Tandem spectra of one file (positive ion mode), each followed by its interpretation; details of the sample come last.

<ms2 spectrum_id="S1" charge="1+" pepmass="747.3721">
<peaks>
  <p mz="233.1318" intensity="100" label="C18H17+"/>
  <p mz="261.1266" intensity="50" label="C19H17O+"/>
  <p mz="376.1889" intensity="38"/>
  <p mz="469.2463" intensity="17"/>
  <p mz="234.1345" intensity="17"/>
  <p mz="372.1940" intensity="12"/>
  <p mz="279.1369" intensity="12"/>
  <p mz="262.1294" intensity="9"/>
  <p mz="377.1915" intensity="8"/>
  <p mz="70.0718" intensity="8"/>
  <p mz="86.1019" intensity="7"/>
  <p mz="116.0749" intensity="7"/>
  <p mz="604.3127" intensity="6"/>
  <p mz="632.3069" intensity="6" label="C34H42N5O7+"/>
  <p mz="470.2485" intensity="6"/>
  <p mz="229.1577" intensity="5"/>
  <p mz="136.0806" intensity="5"/>
  <p mz="245.1177" intensity="4" label="C15H17O3+"/>
</peaks>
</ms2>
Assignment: Likely formula C39H50N6O9 ([M+H]+, ion C39H51N6O9+). Likely class: Polypeptides. (p = 0.96). Retention time: 4.0 min.

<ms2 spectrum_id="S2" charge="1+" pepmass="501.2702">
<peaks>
  <p mz="203.1073" intensity="100" label="C13H15O2+"/>
  <p mz="157.1387" intensity="70"/>
  <p mz="283.0965" intensity="40"/>
  <p mz="185.1334" intensity="35" label="C14H17+"/>
  <p mz="241.0867" intensity="25" label="C15H13O3+"/>
  <p mz="300.1232" intensity="19"/>
  <p mz="317.1491" intensity="18" label="C12H21N4O6+"/>
  <p mz="299.1752" intensity="17" label="C18H23N2O2+"/>
  <p mz="86.1026" intensity="16"/>
  <p mz="204.1108" intensity="13"/>
  <p mz="158.1416" intensity="10"/>
  <p mz="70.0719" intensity="9"/>
  <p mz="212.1075" intensity="8" label="C14H14NO+"/>
  <p mz="284.0983" intensity="7"/>
  <p mz="184.1139" intensity="7" label="C13H14N+"/>
  <p mz="228.1387" intensity="7" label="C15H18NO+"/>
  <p mz="441.1984" intensity="6" label="C19H29N4O8+ (loss of C2H8N2)"/>
  <p mz="213.0928" intensity="6"/>
</peaks>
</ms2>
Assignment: Likely formula C21H36N6O8 ([M+H]+, ion C21H37N6O8+). Likely class: Polypeptides. (p = 0.99). Retention time: 1.9 min.
Candidates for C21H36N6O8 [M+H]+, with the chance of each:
CC(C)CC(NC(=O)C(C)N)C(=O)NC(CC(N)=O)C(=O)N1CCCC1C(=O)NC(CO)C(=O)O (in silico) 7%
CCC(C)C(NC(=O)C(C)N)C(=O)NC(CC(N)=O)C(=O)N1CCCC1C(=O)NC(CO)C(=O)O (in silico) 4%
other 89%

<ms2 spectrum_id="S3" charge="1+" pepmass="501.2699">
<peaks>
  <p mz="203.1074" intensity="100" label="C13H15O2+"/>
  <p mz="157.1389" intensity="64"/>
  <p mz="283.0973" intensity="36" label="C6H15N6O7+"/>
  <p mz="185.1331" intensity="31" label="C14H17+"/>
  <p mz="241.0863" intensity="22" label="C15H13O3+"/>
  <p mz="317.1497" intensity="19"/>
  <p mz="300.1242" intensity="16"/>
  <p mz="86.1020" intensity="14"/>
  <p mz="299.1755" intensity="13" label="C18H23N2O2+"/>
  <p mz="204.1095" intensity="10"/>
  <p mz="158.1399" intensity="8"/>
  <p mz="284.0988" intensity="8"/>
  <p mz="70.0710" intensity="7"/>
  <p mz="299.1392" intensity="7"/>
  <p mz="441.2033" intensity="6" label="C19H29N4O8+ (loss of C2H8N2)"/>
  <p mz="184.1118" intensity="5" label="C13H14N+"/>
  <p mz="212.1044" intensity="5" label="C9H14N3O3+"/>
  <p mz="195.0822" intensity="5"/>
</peaks>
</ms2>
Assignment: Likely formula C21H36N6O8 ([M+H]+, ion C21H37N6O8+). Likely class: Polypeptides. (p = 0.99). Retention time: 1.7 min.
Candidates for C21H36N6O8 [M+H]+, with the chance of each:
CC(C)CC(NC(=O)C(C)N)C(=O)NC(CC(N)=O)C(=O)N1CCCC1C(=O)NC(CO)C(=O)O (in silico) 7%
CCC(C)C(NC(=O)C(C)N)C(=O)NC(CC(N)=O)C(=O)N1CCCC1C(=O)NC(CO)C(=O)O (in silico) 4%
other 89%

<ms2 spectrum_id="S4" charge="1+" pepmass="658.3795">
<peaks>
  <p mz="245.1170" intensity="100"/>
  <p mz="583.3266" intensity="34"/>
  <p mz="342.1834" intensity="30"/>
  <p mz="344.1832" intensity="28"/>
  <p mz="197.1328" intensity="26"/>
  <p mz="455.2655" intensity="25"/>
  <p mz="229.1593" intensity="23" label="C16H21O+"/>
  <p mz="217.1368" intensity="21"/>
  <p mz="70.0706" intensity="20"/>
  <p mz="227.1069" intensity="16"/>
  <p mz="584.3292" intensity="16"/>
  <p mz="296.1995" intensity="16"/>
  <p mz="211.1471" intensity="15" label="C16H19+"/>
  <p mz="169.1377" intensity="15" label="C11H18F+"/>
  <p mz="427.2687" intensity="14"/>
  <p mz="86.1016" intensity="13"/>
  <p mz="120.0853" intensity="12" label="C5H14NS+"/>
  <p mz="199.1116" intensity="12" label="C14H15O+"/>
</peaks>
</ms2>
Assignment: Ion C36H51F3N5OS+; neutral C36H50F3N5OS, RDBE 13; structure open. Retention time: 4.0 min.

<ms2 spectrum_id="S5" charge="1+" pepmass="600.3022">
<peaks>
  <p mz="600.3026" intensity="100" label="C25H42N7O10+ (precursor)"/>
  <p mz="240.1389" intensity="65" label="C16H18NO+"/>
  <p mz="339.2074" intensity="56" label="C21H27N2O2+"/>
  <p mz="262.1082" intensity="43"/>
  <p mz="321.1979" intensity="34" label="C21H25N2O+"/>
  <p mz="129.1076" intensity="34"/>
  <p mz="453.2488" intensity="22"/>
  <p mz="245.0813" intensity="19"/>
  <p mz="454.2379" intensity="15"/>
  <p mz="241.1427" intensity="12"/>
  <p mz="340.2093" intensity="12"/>
  <p mz="583.2742" intensity="11" label="C25H39N6O10+ (loss of NH3)"/>
  <p mz="203.0709" intensity="11" label="C12H11O3+"/>
  <p mz="222.1281" intensity="10" label="C16H16N+"/>
  <p mz="228.0561" intensity="10"/>
  <p mz="536.2706" intensity="10"/>
  <p mz="436.2218" intensity="9"/>
  <p mz="256.1698" intensity="9" label="C17H22NO+"/>
</peaks>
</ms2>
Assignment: Likely formula C25H41N7O10 ([M+H]+, ion C25H42N7O10+). Likely class: Peptidomimetics. (p = 0.96). Retention time: 1.9 min.
Candidates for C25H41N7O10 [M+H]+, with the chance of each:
CC(C)C(NC(=O)C(CCCCN)NC(=O)C1CCC(=O)N1)C(=O)NC(CC(N)=O)C(=O)NC(CCC(=O)O)C(=O)O (in silico) 15%
other 85%

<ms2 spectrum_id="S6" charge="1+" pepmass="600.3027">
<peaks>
  <p mz="600.3011" intensity="100" label="C25H42N7O10+ (precursor)"/>
  <p mz="240.1386" intensity="57" label="C16H18NO+"/>
  <p mz="339.2060" intensity="47"/>
  <p mz="262.1074" intensity="33"/>
  <p mz="321.1980" intensity="27" label="C21H25N2O+"/>
  <p mz="129.1074" intensity="26"/>
  <p mz="245.0792" intensity="14"/>
  <p mz="453.2504" intensity="14"/>
  <p mz="536.2744" intensity="14"/>
  <p mz="340.2107" intensity="12"/>
  <p mz="454.2412" intensity="9" label="C19H32N7O6+"/>
  <p mz="311.2109" intensity="9"/>
  <p mz="147.1181" intensity="8" label="C11H15+"/>
  <p mz="436.2228" intensity="8"/>
  <p mz="241.1425" intensity="8"/>
  <p mz="309.1608" intensity="8"/>
  <p mz="201.1272" intensity="8" label="C14H17O+"/>
  <p mz="228.0542" intensity="7"/>
</peaks>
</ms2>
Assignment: Likely formula C25H41N7O10 ([M+H]+, ion C25H42N7O10+). Likely class: Peptidomimetics. (p = 0.95). Retention time: 1.8 min.
Candidates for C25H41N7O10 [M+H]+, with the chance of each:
CC(C)C(NC(=O)C(CCCCN)NC(=O)C1CCC(=O)N1)C(=O)NC(CC(N)=O)C(=O)NC(CCC(=O)O)C(=O)O (in silico) 15%
other 85%

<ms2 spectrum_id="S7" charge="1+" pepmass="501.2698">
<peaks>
  <p mz="203.1070" intensity="100" label="C13H15O2+"/>
  <p mz="157.1386" intensity="72"/>
  <p mz="283.0955" intensity="39" label="C12H15N2O6+"/>
  <p mz="185.1327" intensity="32" label="C14H17+"/>
  <p mz="241.0860" intensity="30"/>
  <p mz="317.1484" intensity="19" label="C12H21N4O6+"/>
  <p mz="300.1237" intensity="19"/>
  <p mz="86.1024" intensity="17"/>
  <p mz="299.1749" intensity="16"/>
  <p mz="204.1097" intensity="15"/>
  <p mz="499.2052" intensity="12"/>
  <p mz="212.1076" intensity="11" label="C14H14NO+"/>
  <p mz="400.1365" intensity="10"/>
  <p mz="70.0713" intensity="9"/>
  <p mz="228.1402" intensity="8" label="C15H18NO+"/>
  <p mz="435.2271" intensity="7"/>
  <p mz="441.2045" intensity="7"/>
  <p mz="195.0813" intensity="7" label="C14H11O+"/>
</peaks>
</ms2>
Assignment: Likely formula C21H36N6O8 ([M+H]+, ion C21H37N6O8+). Likely class: Polypeptides. (p = 0.97). Retention time: 1.7 min.
Candidates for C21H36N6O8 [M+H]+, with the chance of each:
CC(C)CC(NC(=O)C(C)N)C(=O)NC(CC(N)=O)C(=O)N1CCCC1C(=O)NC(CO)C(=O)O (in silico) 7%
CCC(C)C(NC(=O)C(C)N)C(=O)NC(CC(N)=O)C(=O)N1CCCC1C(=O)NC(CO)C(=O)O (in silico) 4%
other 89%

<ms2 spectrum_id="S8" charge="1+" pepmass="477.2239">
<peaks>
  <p mz="203.1072" intensity="100" label="C13H15O2+"/>
  <p mz="229.1226" intensity="55" label="C15H17O2+"/>
  <p mz="231.1015" intensity="50" label="C14H15O3+"/>
  <p mz="183.1173" intensity="36" label="C14H15+"/>
  <p mz="140.0752" intensity="29"/>
  <p mz="102.0605" intensity="21"/>
  <p mz="118.0914" intensity="15"/>
  <p mz="229.1587" intensity="15" label="C16H21O+"/>
  <p mz="168.0703" intensity="15"/>
  <p mz="185.0965" intensity="13" label="C13H13O+"/>
  <p mz="204.1100" intensity="11"/>
  <p mz="84.0498" intensity="9"/>
  <p mz="150.0597" intensity="9"/>
  <p mz="158.0859" intensity="8"/>
  <p mz="230.1255" intensity="8"/>
  <p mz="151.0670" intensity="8"/>
  <p mz="101.0764" intensity="7"/>
  <p mz="167.0865" intensity="7" label="C13H11+"/>
</peaks>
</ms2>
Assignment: Likely formula C19H32N4O10 ([M+H]+, ion C19H33N4O10+). Likely class: Polypeptides. (p = 0.95). Retention time: 1.6 min.
Candidates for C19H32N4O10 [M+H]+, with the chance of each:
CC(C)C(NC(=O)C(CCC(=O)O)NC(=O)C(CCC(=O)O)NC(=O)C(N)C(C)O)C(=O)O (in silico) 14%
other 86%

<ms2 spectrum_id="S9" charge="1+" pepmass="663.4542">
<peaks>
  <p mz="495.2671" intensity="100" label="C30H40O4P+"/>
  <p mz="551.3293" intensity="60" label="C34H48O4P+"/>
  <p mz="607.3899" intensity="40" label="C38H56O4P+ (loss of C4H8)"/>
  <p mz="496.2705" intensity="34"/>
  <p mz="439.2059" intensity="33" label="C26H32O4P+"/>
  <p mz="552.3315" intensity="29"/>
  <p mz="608.3966" intensity="19"/>
  <p mz="663.4531" intensity="12" label="C42H64O4P+ (precursor)"/>
  <p mz="440.2096" intensity="8"/>
  <p mz="497.2737" intensity="6"/>
  <p mz="383.1449" intensity="5" label="C22H24O4P+"/>
  <p mz="553.3347" intensity="5"/>
</peaks>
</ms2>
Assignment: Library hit: Tris(2,4-di-tert-butylphenyl)phosphate; C42H63O4P; [M+H]+; CC(C)(C)c1ccc(OP(=O)(Oc2ccc(C(C)(C)C)cc2C(C)(C)C)Oc2ccc(C(C)(C)C)cc2C(C)(C)C)c(C(C)(C)C)c1. (Organic phosphoric acids and derivatives). Retention time: 7.7 min.

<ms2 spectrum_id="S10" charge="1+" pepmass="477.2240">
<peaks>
  <p mz="203.1072" intensity="100" label="C13H15O2+"/>
  <p mz="229.1225" intensity="57" label="C15H17O2+"/>
  <p mz="231.1016" intensity="55" label="C14H15O3+"/>
  <p mz="183.1174" intensity="41" label="C14H15+"/>
  <p mz="140.0755" intensity="29"/>
  <p mz="229.1586" intensity="25" label="C16H21O+"/>
  <p mz="102.0604" intensity="18"/>
  <p mz="168.0695" intensity="17"/>
  <p mz="118.0920" intensity="14"/>
  <p mz="185.0971" intensity="13" label="C13H13O+"/>
  <p mz="204.1110" intensity="11"/>
  <p mz="84.0507" intensity="10"/>
  <p mz="230.1258" intensity="10"/>
  <p mz="151.0669" intensity="9"/>
  <p mz="157.1025" intensity="9" label="C12H13+"/>
  <p mz="213.0909" intensity="9" label="C14H13O2+"/>
  <p mz="150.0597" intensity="8"/>
  <p mz="360.1447" intensity="8"/>
</peaks>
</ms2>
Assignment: Likely formula C19H32N4O10 ([M+H]+, ion C19H33N4O10+). Likely class: Polypeptides. (p = 0.95). Retention time: 1.5 min.
Candidates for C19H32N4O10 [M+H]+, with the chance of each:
CC(C)C(NC(=O)C(CCC(=O)O)NC(=O)C(CCC(=O)O)NC(=O)C(N)C(C)O)C(=O)O (in silico) 14%
other 86%

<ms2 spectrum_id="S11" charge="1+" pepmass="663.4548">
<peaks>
  <p mz="495.2690" intensity="100" label="C30H40O4P+"/>
  <p mz="551.3295" intensity="71" label="C34H48O4P+"/>
  <p mz="607.3921" intensity="42" label="C38H56O4P+ (loss of C4H8)"/>
  <p mz="552.3332" intensity="40"/>
  <p mz="496.2719" intensity="37"/>
  <p mz="439.2044" intensity="31" label="C26H32O4P+"/>
  <p mz="608.3928" intensity="20"/>
  <p mz="663.4554" intensity="15" label="C42H64O4P+ (precursor)"/>
  <p mz="383.1427" intensity="10" label="C22H24O4P+"/>
  <p mz="440.2106" intensity="8"/>
  <p mz="553.3353" intensity="6"/>
  <p mz="497.2703" intensity="5"/>
</peaks>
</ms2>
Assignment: Level 2: Tris(2,4-di-tert-butylphenyl)phosphate | C42H63O4P | [M+H]+ | CC(C)(C)c1ccc(OP(=O)(Oc2ccc(C(C)(C)C)cc2C(C)(C)C)Oc2ccc(C(C)(C)C)cc2C(C)(C)C)c(C(C)(C)C)c1. (Organic acids and derivatives / Organic phosphoric acids and derivatives). Retention time: 7.6 min.

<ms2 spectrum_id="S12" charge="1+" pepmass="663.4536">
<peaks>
  <p mz="495.2681" intensity="100" label="C30H40O4P+"/>
  <p mz="551.3317" intensity="66" label="C34H48O4P+"/>
  <p mz="607.3918" intensity="40" label="C38H56O4P+ (loss of C4H8)"/>
  <p mz="439.2020" intensity="39" label="C26H32O4P+"/>
  <p mz="496.2690" intensity="38"/>
  <p mz="552.3336" intensity="35"/>
  <p mz="608.3928" intensity="24"/>
  <p mz="663.4468" intensity="12" label="C42H64O4P+ (precursor)"/>
  <p mz="383.1458" intensity="10"/>
  <p mz="661.4955" intensity="9"/>
  <p mz="440.2095" intensity="9"/>
  <p mz="136.0631" intensity="4"/>
</peaks>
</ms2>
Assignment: Tris(2,4-di-tert-butylphenyl)phosphate, C42H63O4P, [M+H]+, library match (level 2). SMILES CC(C)(C)c1ccc(OP(=O)(Oc2ccc(C(C)(C)C)cc2C(C)(C)C)Oc2ccc(C(C)(C)C)cc2C(C)(C)C)c(C(C)(C)C)c1. Belongs to Organic acids and derivatives / Organic phosphoric acids and derivatives. Retention time: 7.5 min.

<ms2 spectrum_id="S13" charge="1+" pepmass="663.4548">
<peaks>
  <p mz="495.2668" intensity="100" label="C30H40O4P+"/>
  <p mz="551.3312" intensity="70" label="C34H48O4P+"/>
  <p mz="607.3906" intensity="39" label="C38H56O4P+ (loss of C4H8)"/>
  <p mz="496.2723" intensity="38"/>
  <p mz="439.2039" intensity="28" label="C26H32O4P+"/>
  <p mz="552.3308" intensity="23"/>
  <p mz="608.3972" intensity="22"/>
  <p mz="663.4524" intensity="15" label="C42H64O4P+ (precursor)"/>
  <p mz="440.2047" intensity="11"/>
  <p mz="383.1471" intensity="8"/>
  <p mz="553.3333" intensity="6"/>
  <p mz="607.3328" intensity="5"/>
  <p mz="439.1659" intensity="4"/>
  <p mz="497.2788" intensity="4" label="C30H42O4P+"/>
</peaks>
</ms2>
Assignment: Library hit: Tris(2,4-di-tert-butylphenyl)phosphate; C42H63O4P; [M+H]+; c1(C(C)(C)C)ccc(OP(=O)(Oc2ccc(C(C)(C)C)cc2C(C)(C)C)Oc2ccc(C(C)(C)C)cc2C(C)(C)C)c(C(C)(C)C)c1. Class: Organic phosphoric acids and derivatives. Retention time: 7.6 min.

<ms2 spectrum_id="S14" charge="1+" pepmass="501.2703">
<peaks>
  <p mz="203.1072" intensity="100" label="C13H15O2+"/>
  <p mz="157.1387" intensity="69"/>
  <p mz="185.1334" intensity="35" label="C14H17+"/>
  <p mz="283.0966" intensity="33"/>
  <p mz="241.0863" intensity="27" label="C15H13O3+"/>
  <p mz="317.1496" intensity="19"/>
  <p mz="300.1240" intensity="16"/>
  <p mz="299.1746" intensity="13"/>
  <p mz="86.1029" intensity="13"/>
  <p mz="204.1100" intensity="11"/>
  <p mz="299.1389" intensity="7"/>
  <p mz="158.1419" intensity="7"/>
  <p mz="70.0716" intensity="7"/>
  <p mz="212.1071" intensity="7" label="C14H14NO+"/>
  <p mz="228.1394" intensity="7" label="C15H18NO+"/>
  <p mz="284.0991" intensity="6"/>
  <p mz="441.2034" intensity="6"/>
  <p mz="195.0824" intensity="6"/>
</peaks>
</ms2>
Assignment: Likely formula C21H36N6O8 ([M+H]+, ion C21H37N6O8+). Likely class: Polypeptides. (p = 0.99). Retention time: 1.8 min.
Candidates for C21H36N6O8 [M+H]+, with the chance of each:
CC(C)CC(NC(=O)C(C)N)C(=O)NC(CC(N)=O)C(=O)N1CCCC1C(=O)NC(CO)C(=O)O (in silico) 7%
CCC(C)C(NC(=O)C(C)N)C(=O)NC(CC(N)=O)C(=O)N1CCCC1C(=O)NC(CO)C(=O)O (in silico) 4%
other 89%

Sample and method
Organism or sample type: Staphylococcus aureus
Acquired on: maXis
Preparation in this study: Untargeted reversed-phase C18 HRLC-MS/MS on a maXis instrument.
Sample: medium: RPMI; method: RP-C18 untargeted LC-MS/MS, maXis
Study: UCSD U01 iARM Set01 COM01 RPMI Metabolomics Untargeted RP-C18
Accession: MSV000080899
